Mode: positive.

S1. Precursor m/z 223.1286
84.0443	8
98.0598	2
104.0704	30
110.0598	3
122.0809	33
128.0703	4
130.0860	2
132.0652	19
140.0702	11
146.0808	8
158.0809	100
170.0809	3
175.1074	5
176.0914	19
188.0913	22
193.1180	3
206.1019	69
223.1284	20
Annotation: Likely formula C8H18N2O5 ([M+H]+, ion C8H19N2O5+). Confidence 0.95. tR 19 s.
Peaks: m/z 84.0443 C4H6NO+ | m/z 104.0704 C4H10NO2+ | m/z 122.0809 C4H12NO3+ | m/z 128.0703 C6H10NO2+ (loss of C2H9NO3) | m/z 132.0652 C5H10NO3+ (loss of C3H9NO2) | m/z 140.0702 C7H10NO2+ (loss of CH9NO3) | m/z 146.0808 C6H12NO3+ (loss of C2H7NO2) | m/z 158.0809 C7H12NO3+ (loss of CH7NO2) | m/z 175.1074 C7H15N2O3+ (loss of CH4O2) | m/z 176.0914 C7H14NO4+ (loss of CH5NO) | m/z 188.0913 C8H14NO4+ (loss of H2O + NH3) | m/z 206.1019 C8H16NO5+ (loss of NH3) | m/z 223.1284 C8H19N2O5+ precursor

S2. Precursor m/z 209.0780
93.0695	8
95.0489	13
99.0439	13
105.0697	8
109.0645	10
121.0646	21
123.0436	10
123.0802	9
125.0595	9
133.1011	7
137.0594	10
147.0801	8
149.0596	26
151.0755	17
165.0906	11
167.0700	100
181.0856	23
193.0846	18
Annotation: The ion is C9H14NaO4+. This ion alone may not settle the call. Confidence 0.95. tR 45 s.
Peaks: m/z 93.0695 C7H9+ | m/z 95.0489 C6H7O+ | m/z 99.0439 C5H7O2+ | m/z 105.0697 C8H9+ | m/z 109.0645 C7H9O+ | m/z 121.0646 C8H9O+ (loss of CH5NaO3) | m/z 123.0436 C7H7O2+ (loss of C2H7NaO2) | m/z 123.0802 C8H11O+ (loss of CH3NaO3) | m/z 125.0595 C7H9O2+ (loss of C2H5NaO2) | m/z 137.0594 C8H9O2+ (loss of CH5NaO2) | m/z 149.0596 C9H9O2+ (loss of H5NaO2) | m/z 151.0755 C9H11O2+ (loss of H3NaO2) | m/z 167.0700 C9H11O3+ (loss of H3NaO)

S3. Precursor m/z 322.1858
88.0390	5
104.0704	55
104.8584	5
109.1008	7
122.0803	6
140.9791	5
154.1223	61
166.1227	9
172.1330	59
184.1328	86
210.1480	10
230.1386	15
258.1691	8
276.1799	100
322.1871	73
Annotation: Likely formula C14H27NO7 ([M+H]+, ion C14H28NO7+). Confidence 0.92. tR 55 s.
Peaks: m/z 88.0390 C3H6NO2+ | m/z 104.0704 C4H10NO2+ | m/z 109.1008 C8H13+ | m/z 122.0803 C4H12NO3+ | m/z 154.1223 C9H16NO+ | m/z 166.1227 C10H16NO+ | m/z 172.1330 C9H18NO2+ | m/z 184.1328 C10H18NO2+ | m/z 210.1480 C12H20NO2+ | m/z 230.1386 C11H20NO4+ (loss of C3H8O3) | m/z 258.1691 C13H24NO4+ (loss of CH2O2 + H2O) | m/z 276.1799 C13H26NO5+ (loss of CH2O2) | m/z 322.1871 C14H28NO7+ precursor
Candidates for C14H27NO7 [M+H]+, with the chance of each: O=C(O)CCCCCCCC(NCC(O)C(O)CO)C(=O)O (in silico), p=0.22 | something else, p=0.78

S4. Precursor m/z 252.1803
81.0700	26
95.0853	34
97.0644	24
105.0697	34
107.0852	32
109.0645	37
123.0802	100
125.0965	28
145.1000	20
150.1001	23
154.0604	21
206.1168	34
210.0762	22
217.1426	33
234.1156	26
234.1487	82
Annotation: The ion is C11H26NO5+. This ion alone may not settle the call. Confidence 0.90. tR 160 s.
Peaks: m/z 81.0700 C6H9+ | m/z 95.0853 C7H11+ | m/z 97.0644 C6H9O+ | m/z 105.0697 C8H9+ | m/z 107.0852 C8H11+ | m/z 109.0645 C7H9O+ | m/z 123.0802 C8H11O+ | m/z 217.1426 C11H21O4+ (loss of H2O + NH3)

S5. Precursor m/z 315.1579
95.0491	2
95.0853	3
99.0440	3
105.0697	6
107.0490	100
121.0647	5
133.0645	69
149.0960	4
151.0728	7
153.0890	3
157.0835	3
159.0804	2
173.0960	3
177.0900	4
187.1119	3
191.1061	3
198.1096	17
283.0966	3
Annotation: Level 3: C19H22O4 | [M+H]+ | Platyphyllonol or isomer | C(C(=O)CCc1ccc(O)cc1)C(O)CCc1ccc(O)cc1. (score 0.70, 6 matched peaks). tR 194 s.
Peaks: m/z 105.0697 C8H9+ | m/z 107.0490 C7H7O+ | m/z 121.0647 C8H9O+ | m/z 133.0645 C9H9O+ | m/z 159.0804 C11H11O+

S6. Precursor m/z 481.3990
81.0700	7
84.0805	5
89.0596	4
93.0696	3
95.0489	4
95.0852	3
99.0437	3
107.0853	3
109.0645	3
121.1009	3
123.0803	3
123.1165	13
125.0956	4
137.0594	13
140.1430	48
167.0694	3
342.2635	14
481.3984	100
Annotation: Likely formula C28H52N2O4 ([M+H]+, ion C28H53N2O4+). Confidence 0.96. tR 215 s.
Peaks: m/z 81.0700 C6H9+ | m/z 84.0805 C5H10N+ | m/z 93.0696 C7H9+ | m/z 95.0489 C6H7O+ | m/z 95.0852 C7H11+ | m/z 99.0437 C5H7O2+ | m/z 107.0853 C8H11+ | m/z 109.0645 C7H9O+ | m/z 121.1009 C9H13+ | m/z 123.0803 C8H11O+ | m/z 123.1165 C9H15+ | m/z 137.0594 C8H9O2+ | m/z 140.1430 C9H18N+ | m/z 167.0694 C9H11O3+ | m/z 342.2635 C19H36NO4+ | m/z 481.3984 C28H53N2O4+ precursor
Candidates for C28H52N2O4 [M+H]+, with the chance of each: Bis(2,2,6,6-tetramethyl-4-piperidyl)sebacate, CC1(C)CC(OC(=O)CCCCCCCCC(=O)OC2CC(C)(C)NC(C)(C)C2)CC(C)(C)N1, p=0.16 | CC1(C)CC(OC(=O)C(CCCCCCCC(=O)O)C2CC(C)(C)NC(C)(C)C2)CC(C)(C)N1, p=0.04 | bis(2,2,4,6-tetramethylpiperidin-4-yl) decanedioate, CC1CC(C)(OC(=O)CCCCCCCCC(=O)OC2(C)CC(C)NC(C)(C)C2)CC(C)(C)N1, p=0.03 | bis(2,2,6,6-tetramethylpiperidin-3-yl) decanedioate, CC1(C)CCC(OC(=O)CCCCCCCCC(=O)OC2CCC(C)(C)NC2(C)C)C(C)(C)N1, p=0.03 | something else, p=0.74

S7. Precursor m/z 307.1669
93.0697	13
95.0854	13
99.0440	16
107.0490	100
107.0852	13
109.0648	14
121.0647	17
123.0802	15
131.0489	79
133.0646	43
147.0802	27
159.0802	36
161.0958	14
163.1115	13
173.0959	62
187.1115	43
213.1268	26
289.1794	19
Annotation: The ion is C21H23O2+. Confidence 0.98. tR 218 s.
Peaks: m/z 93.0697 C7H9+ | m/z 95.0854 C7H11+ | m/z 99.0440 C5H7O2+ | m/z 107.0490 C7H7O+ | m/z 107.0852 C8H11+ | m/z 109.0648 C7H9O+ | m/z 121.0647 C8H9O+ | m/z 123.0802 C8H11O+ | m/z 131.0489 C9H7O+ | m/z 133.0646 C9H9O+ | m/z 147.0802 C10H11O+ | m/z 159.0802 C11H11O+ | m/z 161.0958 C11H13O+ | m/z 163.1115 C11H15O+ | m/z 173.0959 C12H13O+ | m/z 187.1115 C13H15O+ | m/z 213.1268 C15H17O+ (loss of C6H6O)

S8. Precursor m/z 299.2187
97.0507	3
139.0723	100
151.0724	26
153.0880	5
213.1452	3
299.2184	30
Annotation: Likely formula C13H26N6O2 ([M+H]+, ion C13H27N6O2+). Likely class: Triazines. Confidence 0.98. tR 235 s.
Candidates for C13H26N6O2 [M+H]+, with the chance of each: 2-N,4-N-bis(butoxymethyl)-1,3,5-triazine-2,4,6-triamine, CCCCOCNc1nc(N)nc(NCOCCCC)n1, p=0.42 | 2-N,2-N-bis(butoxymethyl)-1,3,5-triazine-2,4,6-triamine, CCCCOCN(COCCCC)c1nc(N)nc(N)n1, p=0.22 | something else, p=0.36

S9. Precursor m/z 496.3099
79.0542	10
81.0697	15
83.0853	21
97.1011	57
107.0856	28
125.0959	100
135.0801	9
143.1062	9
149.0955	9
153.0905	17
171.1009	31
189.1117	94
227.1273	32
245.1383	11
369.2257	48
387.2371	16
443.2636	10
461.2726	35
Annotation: Likely formula C23H42O10 ([M+NH4]+, ion C23H46NO10+). Confidence 0.93. tR 254 s.
Peaks: m/z 79.0542 C6H7+ | m/z 81.0697 C6H9+ | m/z 83.0853 C6H11+ | m/z 97.1011 C7H13+ | m/z 107.0856 C8H11+ | m/z 143.1062 C8H15O2+ | m/z 149.0955 C10H13O+ | m/z 153.0905 C9H13O2+ | m/z 171.1009 C9H15O3+ | m/z 189.1117 C9H17O4+ | m/z 227.1273 C12H19O4+ | m/z 245.1383 C12H21O5+ | m/z 369.2257 C20H33O6+ | m/z 387.2371 C20H35O7+ | m/z 443.2636 C23H39O8+ (loss of 2 H2O + NH3) | m/z 461.2726 C23H41O9+ (loss of H2O + NH3)

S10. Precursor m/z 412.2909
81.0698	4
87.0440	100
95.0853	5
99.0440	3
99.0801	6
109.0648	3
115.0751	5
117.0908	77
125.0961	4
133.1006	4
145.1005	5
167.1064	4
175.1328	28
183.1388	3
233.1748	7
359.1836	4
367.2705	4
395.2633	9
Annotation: Likely formula C19H38O8 ([M+NH4]+, ion C19H42NO8+). Confidence 0.94. tR 257 s.
Peaks: m/z 81.0698 C6H9+ | m/z 87.0440 C4H7O2+ | m/z 95.0853 C7H11+ | m/z 99.0801 C6H11O+ | m/z 115.0751 C6H11O2+ | m/z 117.0908 C6H13O2+ | m/z 145.1005 C11H13+ | m/z 175.1328 C9H19O3+ | m/z 233.1748 C12H25O4+ | m/z 395.2633 C19H39O8+ (loss of NH3)
Candidates for C19H38O8 [M+NH4]+, with the chance of each: CC(O)COC(C)COC(C)COC(C)COC(C)COC(C)COC=O (in silico), p=0.14 | CC(COC(C)COC(C)COC(C)COC(C)COC(C)CO)OC=O (in silico), p=0.06 | something else, p=0.80

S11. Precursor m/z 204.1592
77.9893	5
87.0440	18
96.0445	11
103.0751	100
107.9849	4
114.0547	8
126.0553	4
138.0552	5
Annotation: The ion is C10H22NO3+. Confidence 0.93. tR 271 s.
Peaks: m/z 87.0440 C4H7O2+ | m/z 96.0445 C5H6NO+ | m/z 103.0751 C5H11O2+

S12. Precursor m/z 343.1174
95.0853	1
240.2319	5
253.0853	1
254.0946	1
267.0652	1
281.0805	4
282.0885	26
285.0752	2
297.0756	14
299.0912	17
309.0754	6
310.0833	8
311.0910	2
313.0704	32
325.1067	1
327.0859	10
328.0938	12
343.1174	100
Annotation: [M+H]+ of C19H18O6: Scutellarein tetramethyl ether, COc1ccc(-c2cc(=O)c3c(OC)c(OC)c(OC)cc3o2)cc1, or an isomer much like it. Likely class: Flavonoids. Confidence 0.97. tR 284 s.
Peaks: m/z 253.0853 C16H13O3+ (loss of C3H6O3) | m/z 281.0805 C17H13O4+ (loss of C2H6O2) | m/z 282.0885 C17H14O4+• | m/z 285.0752 C16H13O5+ (loss of C3H6O) | m/z 297.0756 C17H13O5+ (loss of C2H6O) | m/z 299.0912 C17H15O5+ (loss of C2H4O) | m/z 309.0754 C18H13O5+ (loss of CH6O) | m/z 310.0833 C18H14O5+• | m/z 311.0910 C18H15O5+ (loss of CH4O) | m/z 313.0704 C17H13O6+ (loss of C2H6) | m/z 327.0859 C18H15O6+ (loss of CH4) | m/z 328.0938 C18H16O6+• | m/z 343.1174 C19H19O6+ precursor
Candidates for C19H18O6 [M+H]+, with the chance of each: Scutellarein tetramethyl ether, COc1ccc(-c2cc(=O)c3c(OC)c(OC)c(OC)cc3o2)cc1, p=0.39 | 2-(4-hydroxy-3-methylphenyl)-5,6,7-trimethoxychromen-4-one, COc1cc2oc(-c3ccc(O)c(C)c3)cc(=O)c2c(OC)c1OC, p=0.03 | something else, p=0.58

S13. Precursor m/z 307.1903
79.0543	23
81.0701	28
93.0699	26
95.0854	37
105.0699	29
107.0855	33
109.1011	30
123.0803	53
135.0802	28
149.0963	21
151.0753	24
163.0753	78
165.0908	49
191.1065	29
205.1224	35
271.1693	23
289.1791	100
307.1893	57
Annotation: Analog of 8-[3-oxo-2-[(E)-pent-2-enyl]cyclopenten-1-yl]octanoic acid (CCC=CCC1=C(CCCCCCCC(=O)O)CCC1=O); mass difference +13.9793, +O -H2. That gives C18H26O4 ([M+H]+). The scaffold is a hypothesis. tR 285 s.
Peaks: m/z 79.0543 C6H7+ | m/z 81.0701 C6H9+ | m/z 93.0699 C7H9+ | m/z 95.0854 C7H11+ | m/z 105.0699 C8H9+ | m/z 107.0855 C8H11+ | m/z 109.1011 C8H13+ | m/z 123.0803 C8H11O+ | m/z 149.0963 C10H13O+ | m/z 151.0753 C9H11O2+ | m/z 163.0753 C10H11O2+ | m/z 191.1065 C12H15O2+ | m/z 205.1224 C13H17O2+ | m/z 271.1693 C18H23O2+ (loss of 2 H2O) | m/z 289.1791 C18H25O3+ (loss of H2O) | m/z 307.1893 C18H27O4+ precursor

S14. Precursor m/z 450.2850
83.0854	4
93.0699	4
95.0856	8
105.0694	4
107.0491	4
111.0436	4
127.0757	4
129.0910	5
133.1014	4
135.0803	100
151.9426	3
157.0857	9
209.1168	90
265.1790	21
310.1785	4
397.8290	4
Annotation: Likely formula C25H36O6 ([M+NH4]+, ion C25H40NO6+). Confidence 0.96. tR 311 s.
Peaks: m/z 83.0854 C6H11+ | m/z 93.0699 C7H9+ | m/z 95.0856 C7H11+ | m/z 107.0491 C7H7O+ | m/z 129.0910 C7H13O2+ | m/z 133.1014 C10H13+ | m/z 157.0857 C8H13O3+ | m/z 209.1168 C12H17O3+ | m/z 265.1790 C16H25O3+
Candidates for C25H36O6 [M+NH4]+, with the chance of each: CCCCOCC(O)COc1ccc(C(C)(C)c2ccc(OCC(O)CO)cc2)cc1, p=0.46 | something else, p=0.54

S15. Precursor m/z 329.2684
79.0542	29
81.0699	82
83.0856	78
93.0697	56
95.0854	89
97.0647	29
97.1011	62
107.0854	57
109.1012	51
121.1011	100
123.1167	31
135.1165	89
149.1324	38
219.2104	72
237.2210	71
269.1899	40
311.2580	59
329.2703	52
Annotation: [M+H]+ of MG 16:1, C19H36O4; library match, given at the level the spectrum supports. tR 318 s.
Peaks: m/z 81.0699 C6H9+ | m/z 83.0856 C6H11+ | m/z 93.0697 C7H9+ | m/z 95.0854 C7H11+ | m/z 97.0647 C6H9O+ | m/z 97.1011 C7H13+ | m/z 107.0854 C8H11+ | m/z 109.1012 C8H13+ | m/z 121.1011 C9H13+ | m/z 123.1167 C9H15+ | m/z 135.1165 C10H15+ | m/z 149.1324 C11H17+ | m/z 219.2104 C16H27+ | m/z 237.2210 C16H29O+ (loss of C3H8O3) | m/z 311.2580 C19H35O3+ (loss of H2O) | m/z 329.2703 C19H37O4+ precursor

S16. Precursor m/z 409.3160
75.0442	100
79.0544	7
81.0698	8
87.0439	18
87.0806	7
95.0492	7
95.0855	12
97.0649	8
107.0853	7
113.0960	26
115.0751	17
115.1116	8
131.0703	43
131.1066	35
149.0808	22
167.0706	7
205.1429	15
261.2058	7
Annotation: Likely formula C21H44O7 ([M+H]+, ion C21H45O7+). Confidence 0.94. tR 340 s.
Peaks: m/z 75.0442 C3H7O2+ | m/z 79.0544 C6H7+ | m/z 81.0698 C6H9+ | m/z 87.0439 C4H7O2+ | m/z 87.0806 C5H11O+ | m/z 95.0492 C6H7O+ | m/z 95.0855 C7H11+ | m/z 97.0649 C6H9O+ | m/z 107.0853 C8H11+ | m/z 113.0960 C7H13O+ | m/z 115.0751 C6H11O2+ | m/z 115.1116 C7H15O+ | m/z 131.0703 C6H11O3+ | m/z 131.1066 C7H15O2+ | m/z 149.0808 C6H13O4+ | m/z 167.0706 C9H11O3+ | m/z 205.1429 C10H21O4+ | m/z 261.2058 C14H29O4+

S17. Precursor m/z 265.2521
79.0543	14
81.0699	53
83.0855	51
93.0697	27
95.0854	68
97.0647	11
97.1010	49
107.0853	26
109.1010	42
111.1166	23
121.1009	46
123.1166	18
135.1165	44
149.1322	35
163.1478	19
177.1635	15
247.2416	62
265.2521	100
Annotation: The ion is C18H33O+. Confidence 1.00. tR 384 s.
Peaks: m/z 79.0543 C6H7+ | m/z 81.0699 C6H9+ | m/z 83.0855 C6H11+ | m/z 93.0697 C7H9+ | m/z 95.0854 C7H11+ | m/z 97.0647 C6H9O+ | m/z 97.1010 C7H13+ | m/z 107.0853 C8H11+ | m/z 109.1010 C8H13+ | m/z 111.1166 C8H15+ | m/z 121.1009 C9H13+ | m/z 123.1166 C9H15+ | m/z 135.1165 C10H15+ | m/z 149.1322 C11H17+ | m/z 163.1478 C12H19+ | m/z 177.1635 C13H21+ (loss of C5H12O) | m/z 247.2416 C18H31+ (loss of H2O) | m/z 265.2521 C18H33O+ precursor

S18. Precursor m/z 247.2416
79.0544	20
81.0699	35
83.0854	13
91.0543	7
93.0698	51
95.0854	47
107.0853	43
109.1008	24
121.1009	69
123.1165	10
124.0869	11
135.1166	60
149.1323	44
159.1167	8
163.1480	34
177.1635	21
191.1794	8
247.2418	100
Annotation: The ion is C18H31+. Confidence 1.00. Possibly an in-source product of S17. tR 385 s.
Peaks: m/z 79.0544 C6H7+ | m/z 81.0699 C6H9+ | m/z 83.0854 C6H11+ | m/z 91.0543 C7H7+ | m/z 93.0698 C7H9+ | m/z 95.0854 C7H11+ | m/z 107.0853 C8H11+ | m/z 109.1008 C8H13+ | m/z 121.1009 C9H13+ | m/z 123.1165 C9H15+ | m/z 135.1166 C10H15+ | m/z 149.1323 C11H17+ (loss of C7H14) | m/z 163.1480 C12H19+ (loss of C6H12) | m/z 177.1635 C13H21+ (loss of C5H10) | m/z 191.1794 C14H23+ (loss of C4H8) | m/z 247.2418 C18H31+ precursor

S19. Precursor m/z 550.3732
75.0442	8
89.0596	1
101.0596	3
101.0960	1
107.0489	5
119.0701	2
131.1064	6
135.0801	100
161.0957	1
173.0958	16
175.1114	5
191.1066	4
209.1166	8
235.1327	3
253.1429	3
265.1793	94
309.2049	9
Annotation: The ion is C31H52NO7+. Confidence 1.00. tR 393 s.
Peaks: m/z 75.0442 C3H7O2+ | m/z 107.0489 C7H7O+ | m/z 131.1064 C7H15O2+ | m/z 173.0958 C12H13O+ | m/z 175.1114 C12H15O+ | m/z 191.1066 C12H15O2+ | m/z 209.1166 C12H17O3+ | m/z 265.1793 C16H25O3+ | m/z 309.2049 C18H29O4+

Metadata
Species named by the depositors: Homo sapiens
Mass spectrometer: Q Exactive
Study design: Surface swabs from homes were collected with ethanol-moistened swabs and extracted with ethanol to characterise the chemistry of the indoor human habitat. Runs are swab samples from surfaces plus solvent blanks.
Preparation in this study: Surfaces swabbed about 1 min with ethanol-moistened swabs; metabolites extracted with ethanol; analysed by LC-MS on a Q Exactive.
Extract: ethanol
Material: surface swab
Setting: house
Dataset: Homechem LCMS data
Tags: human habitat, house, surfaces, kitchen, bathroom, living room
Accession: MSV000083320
